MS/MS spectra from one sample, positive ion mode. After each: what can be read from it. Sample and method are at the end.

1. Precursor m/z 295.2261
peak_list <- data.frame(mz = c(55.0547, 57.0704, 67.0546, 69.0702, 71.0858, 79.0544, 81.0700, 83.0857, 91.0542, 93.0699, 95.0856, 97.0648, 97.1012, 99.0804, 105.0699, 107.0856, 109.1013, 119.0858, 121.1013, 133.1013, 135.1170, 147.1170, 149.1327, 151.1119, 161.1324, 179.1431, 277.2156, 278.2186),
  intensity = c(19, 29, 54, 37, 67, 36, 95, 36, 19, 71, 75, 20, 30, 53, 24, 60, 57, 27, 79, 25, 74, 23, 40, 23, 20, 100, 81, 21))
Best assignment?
C18H31O3+; most likely C18H30O3 as [M+H]+. No structure assigned. RT 318 s.
Peak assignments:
- 277.2156 = C18H29O2+
- 179.1431 = C12H19O+
- 161.1324 = C12H17+
- 151.1119 = C10H15O+
- 149.1327 = C11H17+
- 147.1170 = C11H15+
- 135.1170 = C10H15+
- 133.1013 = C10H13+
- 121.1013 = C9H13+
- 119.0858 = C9H11+
- 109.1013 = C8H13+
- 107.0856 = C8H11+
- 105.0699 = C8H9+
- 99.0804 = C6H11O+
- 97.1012 = C7H13+
- 97.0648 = C6H9O+
- 95.0856 = C7H11+
- 93.0699 = C7H9+
- 91.0542 = C7H7+
- 83.0857 = C6H11+
- 81.0700 = C6H9+
- 79.0544 = C6H7+
- 71.0858 = C5H11+
- 69.0702 = C5H9+
- 67.0546 = C5H7+
- 57.0704 = C4H9+
- 55.0547 = C4H7+

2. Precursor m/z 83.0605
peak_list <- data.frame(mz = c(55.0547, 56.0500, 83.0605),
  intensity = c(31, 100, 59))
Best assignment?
C4H7N2+; most likely C4H6N2 as [M+H]+. No structure assigned. RT 319 s.
Peak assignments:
- 83.0605 = C4H7N2+ precursor
- 56.0500 = C3H6N+
Chance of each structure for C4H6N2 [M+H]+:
- Fomepizole, Cc1cn[nH]c1, p=0.38
- 4-methylimidazole, Cc1cnc[nH]1, p=0.07
- none of these, p=0.55

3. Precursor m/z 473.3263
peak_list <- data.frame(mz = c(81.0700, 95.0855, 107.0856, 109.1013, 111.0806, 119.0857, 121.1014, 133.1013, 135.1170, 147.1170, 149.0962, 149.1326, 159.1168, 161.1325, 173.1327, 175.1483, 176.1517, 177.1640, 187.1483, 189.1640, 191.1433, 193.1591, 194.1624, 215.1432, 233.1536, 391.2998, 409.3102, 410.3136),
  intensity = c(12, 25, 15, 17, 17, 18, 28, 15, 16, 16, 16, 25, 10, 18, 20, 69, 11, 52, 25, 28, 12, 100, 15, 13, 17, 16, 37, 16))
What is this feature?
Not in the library, but it fragments like a known compound (C=C(C)C1CCC2(C(=O)O)CCC3(C)C(CCC4C5(C)CCC(=O)C(C)(C)C5C(O)CC43C)C12) offset by +1.9793 = +O -CH2. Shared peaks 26, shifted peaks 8. So [M+H]+ of C29H44O5. The scaffold is a hypothesis. RT 312 s.
Peak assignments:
- 409.3102 = C28H41O2+
- 391.2998 = C28H39O+
- 233.1536 = C15H21O2+
- 215.1432 = C15H19O+
- 193.1591 = C13H21O+
- 191.1433 = C13H19O+
- 189.1640 = C14H21+
- 187.1483 = C14H19+
- 177.1640 = C13H21+
- 175.1483 = C13H19+
- 173.1327 = C13H17+
- 161.1325 = C12H17+
- 159.1168 = C12H15+
- 149.1326 = C11H17+
- 149.0962 = C10H13O+
- 147.1170 = C11H15+
- 135.1170 = C10H15+
- 133.1013 = C10H13+
- 121.1014 = C9H13+
- 119.0857 = C9H11+
- 111.0806 = C7H11O+
- 109.1013 = C8H13+
- 107.0856 = C8H11+
- 95.0855 = C7H11+
- 81.0700 = C6H9+

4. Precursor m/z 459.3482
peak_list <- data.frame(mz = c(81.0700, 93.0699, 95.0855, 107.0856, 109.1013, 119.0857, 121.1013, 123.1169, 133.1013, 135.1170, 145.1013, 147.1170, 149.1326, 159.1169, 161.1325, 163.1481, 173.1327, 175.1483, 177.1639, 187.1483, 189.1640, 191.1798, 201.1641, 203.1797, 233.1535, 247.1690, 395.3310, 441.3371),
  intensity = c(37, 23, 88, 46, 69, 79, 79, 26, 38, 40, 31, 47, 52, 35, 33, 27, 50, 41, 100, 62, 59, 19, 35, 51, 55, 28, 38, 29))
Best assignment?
C29H47O4+; most likely C29H46O4 as [M+H]+. No structure assigned. Likely class: Prenol lipids. RT 307 s.
Peak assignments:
- 441.3371 = C29H45O3+
- 395.3310 = C28H43O+
- 247.1690 = C16H23O2+
- 233.1535 = C15H21O2+
- 203.1797 = C15H23+
- 201.1641 = C15H21+
- 191.1798 = C14H23+
- 189.1640 = C14H21+
- 187.1483 = C14H19+
- 177.1639 = C13H21+
- 175.1483 = C13H19+
- 173.1327 = C13H17+
- 163.1481 = C12H19+
- 161.1325 = C12H17+
- 159.1169 = C12H15+
- 149.1326 = C11H17+
- 147.1170 = C11H15+
- 145.1013 = C11H13+
- 135.1170 = C10H15+
- 133.1013 = C10H13+
- 123.1169 = C9H15+
- 121.1013 = C9H13+
- 119.0857 = C9H11+
- 109.1013 = C8H13+
- 107.0856 = C8H11+
- 95.0855 = C7H11+
- 93.0699 = C7H9+
- 81.0700 = C6H9+

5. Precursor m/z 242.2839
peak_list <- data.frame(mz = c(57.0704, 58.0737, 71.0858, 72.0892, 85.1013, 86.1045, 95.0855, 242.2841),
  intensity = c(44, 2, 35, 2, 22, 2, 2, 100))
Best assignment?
Composition C16H36N+; not identified further. Likely class: Organonitrogen compounds. RT 316 s.
Peak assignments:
- 242.2841 = C16H36N+ precursor
- 85.1013 = C6H13+
- 71.0858 = C5H11+
- 57.0704 = C4H9+

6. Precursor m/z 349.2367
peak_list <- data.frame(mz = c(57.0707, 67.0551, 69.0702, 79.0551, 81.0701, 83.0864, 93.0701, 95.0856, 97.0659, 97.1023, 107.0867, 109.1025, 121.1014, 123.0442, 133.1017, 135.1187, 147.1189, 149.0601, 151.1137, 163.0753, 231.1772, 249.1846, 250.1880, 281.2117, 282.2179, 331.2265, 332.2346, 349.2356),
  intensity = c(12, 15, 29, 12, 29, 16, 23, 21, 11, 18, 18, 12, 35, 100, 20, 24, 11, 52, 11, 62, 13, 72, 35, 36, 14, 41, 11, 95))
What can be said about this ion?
The ion is best explained as C21H33O4+. RT 309 s.
Peak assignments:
- 349.2356 = C21H33O4+ precursor
- 331.2265 = C21H31O3+
- 281.2117 = C17H29O3+
- 249.1846 = C16H25O2+
- 163.0753 = C10H11O2+
- 149.0601 = C9H9O2+
- 133.1017 = C10H13+
- 123.0442 = C7H7O2+
- 121.1014 = C9H13+
- 109.1025 = C8H13+
- 107.0867 = C8H11+
- 97.1023 = C7H13+
- 97.0659 = C6H9O+
- 95.0856 = C7H11+
- 93.0701 = C7H9+
- 83.0864 = C6H11+
- 81.0701 = C6H9+
- 79.0551 = C6H7+
- 69.0702 = C5H9+
- 67.0551 = C5H7+
- 57.0707 = C4H9+

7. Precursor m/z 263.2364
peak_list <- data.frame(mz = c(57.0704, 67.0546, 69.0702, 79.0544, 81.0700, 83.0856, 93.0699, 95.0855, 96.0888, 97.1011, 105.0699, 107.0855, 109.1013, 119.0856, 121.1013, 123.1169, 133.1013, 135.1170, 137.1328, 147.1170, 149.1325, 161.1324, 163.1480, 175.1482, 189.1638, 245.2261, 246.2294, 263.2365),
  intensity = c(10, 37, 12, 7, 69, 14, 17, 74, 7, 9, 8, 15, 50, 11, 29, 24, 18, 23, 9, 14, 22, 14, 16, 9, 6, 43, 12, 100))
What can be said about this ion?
Composition C18H31O+; not identified further. Likely class: Fatty Acyls. RT 319 s.
Peak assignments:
- 263.2365 = C18H31O+ precursor
- 245.2261 = C18H29+
- 189.1638 = C14H21+
- 175.1482 = C13H19+
- 163.1480 = C12H19+
- 161.1324 = C12H17+
- 149.1325 = C11H17+
- 147.1170 = C11H15+
- 137.1328 = C10H17+
- 135.1170 = C10H15+
- 133.1013 = C10H13+
- 123.1169 = C9H15+
- 121.1013 = C9H13+
- 119.0856 = C9H11+
- 109.1013 = C8H13+
- 107.0855 = C8H11+
- 105.0699 = C8H9+
- 97.1011 = C7H13+
- 95.0855 = C7H11+
- 93.0699 = C7H9+
- 83.0856 = C6H11+
- 81.0700 = C6H9+
- 79.0544 = C6H7+
- 69.0702 = C5H9+
- 67.0546 = C5H7+
- 57.0704 = C4H9+

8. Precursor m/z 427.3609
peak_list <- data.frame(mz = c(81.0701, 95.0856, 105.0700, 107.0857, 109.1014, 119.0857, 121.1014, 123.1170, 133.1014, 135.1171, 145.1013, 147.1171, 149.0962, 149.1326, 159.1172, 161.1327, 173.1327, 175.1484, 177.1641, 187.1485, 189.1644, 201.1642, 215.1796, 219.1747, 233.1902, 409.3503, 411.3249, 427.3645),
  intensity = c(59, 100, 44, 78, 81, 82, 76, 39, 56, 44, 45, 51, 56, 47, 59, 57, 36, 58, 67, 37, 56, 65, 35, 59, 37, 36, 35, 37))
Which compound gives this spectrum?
Composition C29H47O2+; not identified further. Likely class: Prenol lipids. RT 306 s.
Peak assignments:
- 411.3249 = C28H43O2+
- 409.3503 = C29H45O+
- 233.1902 = C16H25O+
- 219.1747 = C15H23O+
- 215.1796 = C16H23+
- 201.1642 = C15H21+
- 189.1644 = C14H21+
- 187.1485 = C14H19+
- 177.1641 = C13H21+
- 175.1484 = C13H19+
- 173.1327 = C13H17+
- 161.1327 = C12H17+
- 159.1172 = C12H15+
- 149.1326 = C11H17+
- 149.0962 = C10H13O+
- 147.1171 = C11H15+
- 145.1013 = C11H13+
- 135.1171 = C10H15+
- 133.1014 = C10H13+
- 123.1170 = C9H15+
- 121.1014 = C9H13+
- 119.0857 = C9H11+
- 109.1014 = C8H13+
- 107.0857 = C8H11+
- 105.0700 = C8H9+
- 95.0856 = C7H11+
- 81.0701 = C6H9+

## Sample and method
Source: Mus musculus
Instrument: Q-Exactive
Preparation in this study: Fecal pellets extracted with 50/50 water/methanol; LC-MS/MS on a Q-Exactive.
Setting: In chamber
Treatment: intermittent hypoxia (IHH)
Cage: 1
Material: feces
Genotype: LDLR knockout
Latitude and longitude as deposited: 32.84 N, 117.26 W
Medium: high-fat diet
Extract: 50/50 water/methanol
Dose: 8 weeks
Time: collection 1
Title: Mouse Fecal Metabolites
